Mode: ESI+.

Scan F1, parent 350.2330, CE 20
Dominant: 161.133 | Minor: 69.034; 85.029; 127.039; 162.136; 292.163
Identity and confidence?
Main product ions: 161.133 C12H17+, 127.039 C6H7O3+, 85.029 C4H5O2+. The ion is C20H32NO4+.

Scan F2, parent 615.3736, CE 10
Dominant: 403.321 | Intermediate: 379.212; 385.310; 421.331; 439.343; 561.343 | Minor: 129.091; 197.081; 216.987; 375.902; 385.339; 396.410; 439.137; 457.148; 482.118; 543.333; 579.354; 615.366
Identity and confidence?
Assigned ions: 403.321 C26H43O3+, 385.310 C26H41O2+. The ion is C32H55O11+.

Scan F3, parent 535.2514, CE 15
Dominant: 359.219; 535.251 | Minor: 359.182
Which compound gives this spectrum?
The ion is C26H40NaO10+.

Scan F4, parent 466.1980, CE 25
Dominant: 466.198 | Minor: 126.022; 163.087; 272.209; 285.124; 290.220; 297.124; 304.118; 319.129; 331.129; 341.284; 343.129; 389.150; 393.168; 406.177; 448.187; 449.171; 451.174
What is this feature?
Likely formula C25H27N3O6 ([M+H]+, ion C25H28N3O6+). Likely class: Tetrapyrroles and derivatives.
Possible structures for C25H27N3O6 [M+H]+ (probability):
  Uroerythrin, C=CC1=C(C)C(=O)N=C1C=c1[nH]c(=Cc2[nH]c(O)c(C)c2CCC(=O)O)c(CCC(=O)O)c1C 28%
  C=CC1=C(C)C(=Cc2[nH]c(C=C3NC(=O)C(C)=C3CCC(=O)O)c(CCC(=O)O)c2C)NC1=O 22%
  something else 50%

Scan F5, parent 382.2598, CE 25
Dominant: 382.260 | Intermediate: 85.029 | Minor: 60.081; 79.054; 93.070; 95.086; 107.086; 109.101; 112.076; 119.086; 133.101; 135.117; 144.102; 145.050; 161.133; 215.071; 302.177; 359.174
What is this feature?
Assigned ions: 161.133 C12H17+, 85.029 C4H5O2+. Level 3: CAR 14:3;O | C21H35NO5 | [M+H]+.

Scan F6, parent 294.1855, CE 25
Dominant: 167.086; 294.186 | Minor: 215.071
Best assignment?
The ion is C20H24NO+.

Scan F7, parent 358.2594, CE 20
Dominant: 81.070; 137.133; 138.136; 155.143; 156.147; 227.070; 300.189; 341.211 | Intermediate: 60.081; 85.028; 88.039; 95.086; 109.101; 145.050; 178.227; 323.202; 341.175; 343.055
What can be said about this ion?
Fragment formulas: 155.143 C10H19O+, 137.133 C10H17+. acylcarnitine; CAR 12:1;O; C19H35NO5; [M+H]+. Only the carbons, unsaturation and extra oxygens of the chain are known.

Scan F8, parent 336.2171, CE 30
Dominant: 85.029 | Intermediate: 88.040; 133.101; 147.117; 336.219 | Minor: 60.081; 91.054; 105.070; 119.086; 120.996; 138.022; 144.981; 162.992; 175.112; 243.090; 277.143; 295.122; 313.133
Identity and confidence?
Main product ions: 133.101 C10H13+, 85.029 C4H5O2+. The ion is C19H30NO4+.

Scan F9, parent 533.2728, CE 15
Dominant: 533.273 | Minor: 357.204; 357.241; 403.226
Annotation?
The ion is C27H42NaO9+.

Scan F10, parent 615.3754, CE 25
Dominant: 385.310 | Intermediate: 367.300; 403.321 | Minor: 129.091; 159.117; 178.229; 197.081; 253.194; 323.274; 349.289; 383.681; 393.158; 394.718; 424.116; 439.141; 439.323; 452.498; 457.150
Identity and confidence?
Peaks explained: 403.321 C26H43O3+, 385.310 C26H41O2+, 129.091 C7H13O2+. Likely formula C32H54O11 ([M+H]+, ion C32H55O11+).

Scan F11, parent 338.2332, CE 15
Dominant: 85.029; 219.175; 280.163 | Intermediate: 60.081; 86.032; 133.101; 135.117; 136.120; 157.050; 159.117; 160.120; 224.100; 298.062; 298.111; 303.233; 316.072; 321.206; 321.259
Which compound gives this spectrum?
Peaks explained: 219.175 C15H23O+, 135.117 C10H15+, 85.029 C4H5O2+, 60.081 C3H10N+. CAR 12:3, C19H31NO4, [M+H]+; acylcarnitine by its class-specific fragments.

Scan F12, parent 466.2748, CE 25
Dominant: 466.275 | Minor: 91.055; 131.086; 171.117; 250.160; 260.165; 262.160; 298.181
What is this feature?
Fragments: 298.181 C19H24NO2+, 262.160 C19H20N+, 171.117 C13H15+, 131.086 C10H11+. The ion is C32H36NO2+.
Possible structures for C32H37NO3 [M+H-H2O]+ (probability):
  CC(C)(C(=O)O)c1ccc(C(O)CCCN2CCC(=C(c3ccccc3)c3ccccc3)CC2)cc1 13%
  CC(C)(C(=O)O)c1ccc(C=CCCN2CCC(C(O)(c3ccccc3)c3ccccc3)CC2)cc1 (in silico) 4%
  something else 83%

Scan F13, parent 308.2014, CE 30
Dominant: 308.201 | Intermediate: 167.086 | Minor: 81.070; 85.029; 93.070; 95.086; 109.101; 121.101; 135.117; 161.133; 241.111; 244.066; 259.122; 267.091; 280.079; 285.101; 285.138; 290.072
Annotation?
Main product ions: 167.086 C13H11+, 95.086 C7H11+, 81.070 C6H9+. The ion is C21H26NO+.

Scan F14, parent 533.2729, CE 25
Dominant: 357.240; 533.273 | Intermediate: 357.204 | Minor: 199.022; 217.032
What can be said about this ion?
Fragment formulas: 357.240 C21H34NaO3+, 357.204 C20H30NaO4+, 199.022 C6H8NaO6+. Likely formula C27H42O9 ([M+Na]+, ion C27H42NaO9+).
Possible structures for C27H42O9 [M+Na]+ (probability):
  17alpha-hydroxypregnanolone glucuronide, CC(=O)C1(O)CCC2C3CCC4CC(OC5OC(C(=O)O)C(O)C(O)C5O)CCC4(C)C3CCC21C 9%
  CC12CCC(O)CC1CCC1C2CCC2(C)C(C(=O)COC3OC(C(=O)O)C(O)C(O)C3O)CCC12 5%
  something else 86%

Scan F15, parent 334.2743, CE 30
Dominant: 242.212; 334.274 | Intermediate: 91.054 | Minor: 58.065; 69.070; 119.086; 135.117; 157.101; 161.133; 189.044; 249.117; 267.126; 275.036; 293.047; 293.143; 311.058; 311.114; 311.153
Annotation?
Fragment formulas: 242.212 C14H28NO2+, 91.054 C7H7+, 69.070 C5H9+, 58.065 C3H8N+. Likely formula C21H36NO2 ([M]+, ion C21H36NO2+). Likely class: Benzene and substituted derivatives.
Possible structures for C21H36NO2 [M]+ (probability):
  C[N+](C)(CCCCCCCCCCCC(=O)O)Cc1ccccc1 (in silico) 20%
  something else 80%

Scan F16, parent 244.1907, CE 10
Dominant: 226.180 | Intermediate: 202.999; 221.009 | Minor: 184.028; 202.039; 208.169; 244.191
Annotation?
The ion is C13H26NO3+.

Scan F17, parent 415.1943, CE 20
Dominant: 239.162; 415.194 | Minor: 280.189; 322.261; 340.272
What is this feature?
Likely formula C18H32O9 ([M+Na]+, ion C18H32NaO9+). Likely class: Fatty Acyls.

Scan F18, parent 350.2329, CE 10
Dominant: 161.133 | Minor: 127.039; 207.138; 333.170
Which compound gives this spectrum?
Fragment formulas: 161.133 C12H17+, 127.039 C6H7O3+. The ion is C20H32NO4+.

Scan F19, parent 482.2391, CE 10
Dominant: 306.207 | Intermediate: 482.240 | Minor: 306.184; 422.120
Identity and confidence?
The ion is C24H36NO9+. Another ion of the same compound would help confirm this.

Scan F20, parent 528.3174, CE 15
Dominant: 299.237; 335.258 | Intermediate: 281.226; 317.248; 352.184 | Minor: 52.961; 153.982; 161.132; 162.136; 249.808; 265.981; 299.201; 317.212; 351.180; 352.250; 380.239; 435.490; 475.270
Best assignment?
Main product ions: 335.258 C21H35O3+, 299.237 C21H31O+. Likely formula C27H42O9 ([M+NH4]+, ion C27H46NO9+). Likely class: Steroids and steroid derivatives.

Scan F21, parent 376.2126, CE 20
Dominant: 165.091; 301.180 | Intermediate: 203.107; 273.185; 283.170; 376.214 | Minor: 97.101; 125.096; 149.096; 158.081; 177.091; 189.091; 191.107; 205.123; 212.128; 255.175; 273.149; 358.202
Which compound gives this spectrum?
Peaks explained: 301.180 C19H25O3+, 283.170 C19H23O2+, 203.107 C13H15O2+, 165.091 C10H13O2+. The ion is C21H30NO5+.

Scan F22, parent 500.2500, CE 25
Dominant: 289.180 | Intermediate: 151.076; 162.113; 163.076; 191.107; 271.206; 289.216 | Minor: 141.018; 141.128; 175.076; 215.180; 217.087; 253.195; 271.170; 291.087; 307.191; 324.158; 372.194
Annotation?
Fragments: 289.180 C18H25O3+, 162.113 C7H16NO3+, 151.076 C9H11O2+. The ion is C24H38NO10+.

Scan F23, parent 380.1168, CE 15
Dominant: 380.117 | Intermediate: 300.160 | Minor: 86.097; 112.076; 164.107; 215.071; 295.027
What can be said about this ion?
Fragment formulas: 300.160 C18H22NO3+, 215.071 C13H11O3+, 164.107 C10H14NO+, 112.076 C6H10NO+. Tentative composition C18H22NO6S+.
Possible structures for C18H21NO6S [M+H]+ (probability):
  O=C(C=CC=CC=Cc1ccc(OS(=O)(=O)O)c(O)c1)N1CCCCC1 (in silico) 5%
  O=C(C=CC=CC=Cc1ccc(O)c(OS(=O)(=O)O)c1)N1CCCCC1 (in silico) 5%
  something else 90%

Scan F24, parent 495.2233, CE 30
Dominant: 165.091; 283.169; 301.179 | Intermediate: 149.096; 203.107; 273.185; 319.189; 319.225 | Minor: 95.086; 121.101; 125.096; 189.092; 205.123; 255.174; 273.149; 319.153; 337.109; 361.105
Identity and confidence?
Fragment formulas: 301.179 C19H25O3+, 283.169 C19H23O2+, 203.107 C13H15O2+, 165.091 C10H13O2+. The ion is C25H35O10+.

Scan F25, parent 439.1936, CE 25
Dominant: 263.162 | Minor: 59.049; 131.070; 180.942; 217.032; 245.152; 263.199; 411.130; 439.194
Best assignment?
Assigned ions: 263.162 C14H24NaO3+, 245.152 C14H22NaO2+, 131.070 C6H11O3+. Likely formula C20H32O9 ([M+Na]+, ion C20H32NaO9+).

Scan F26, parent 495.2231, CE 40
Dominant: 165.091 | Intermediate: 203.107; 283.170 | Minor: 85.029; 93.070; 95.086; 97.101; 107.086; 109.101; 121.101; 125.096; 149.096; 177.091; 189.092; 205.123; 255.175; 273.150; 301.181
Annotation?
Fragments: 301.181 C19H25O3+, 283.170 C19H23O2+, 203.107 C13H15O2+, 177.091 C11H13O2+, 165.091 C10H13O2+, 149.096 C10H13O+. The ion is C25H35O10+.

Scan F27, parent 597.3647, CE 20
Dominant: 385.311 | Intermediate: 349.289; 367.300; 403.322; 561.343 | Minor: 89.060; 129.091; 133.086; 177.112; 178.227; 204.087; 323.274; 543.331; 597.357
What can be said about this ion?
Assigned ions: 385.311 C26H41O2+, 367.300 C26H39O+. The ion is C32H53O10+. Likely class: Steroids and steroid derivatives.

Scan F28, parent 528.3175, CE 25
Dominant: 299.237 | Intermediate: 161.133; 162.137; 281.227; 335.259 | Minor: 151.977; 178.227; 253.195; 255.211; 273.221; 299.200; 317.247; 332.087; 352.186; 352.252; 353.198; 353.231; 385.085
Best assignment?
Peaks explained: 335.259 C21H35O3+, 317.247 C21H33O2+, 299.237 C21H31O+, 281.227 C21H29+, 255.211 C19H27+, 161.133 C12H17+. Likely formula C27H42O9 ([M+NH4]+, ion C27H46NO9+). Likely class: Steroids and steroid derivatives.

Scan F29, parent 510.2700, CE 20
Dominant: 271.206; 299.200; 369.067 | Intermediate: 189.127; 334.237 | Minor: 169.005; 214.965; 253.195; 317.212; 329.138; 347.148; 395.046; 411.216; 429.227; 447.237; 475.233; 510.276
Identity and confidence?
Fragment formulas: 429.227 C25H33O6+, 334.237 C20H32NO3+, 299.200 C20H27O2+, 271.206 C19H27O+, 253.195 C19H25+, 189.127 C13H17O+. The ion is C26H40NO9+.

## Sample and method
Organism listed for the study: Homo sapiens
Data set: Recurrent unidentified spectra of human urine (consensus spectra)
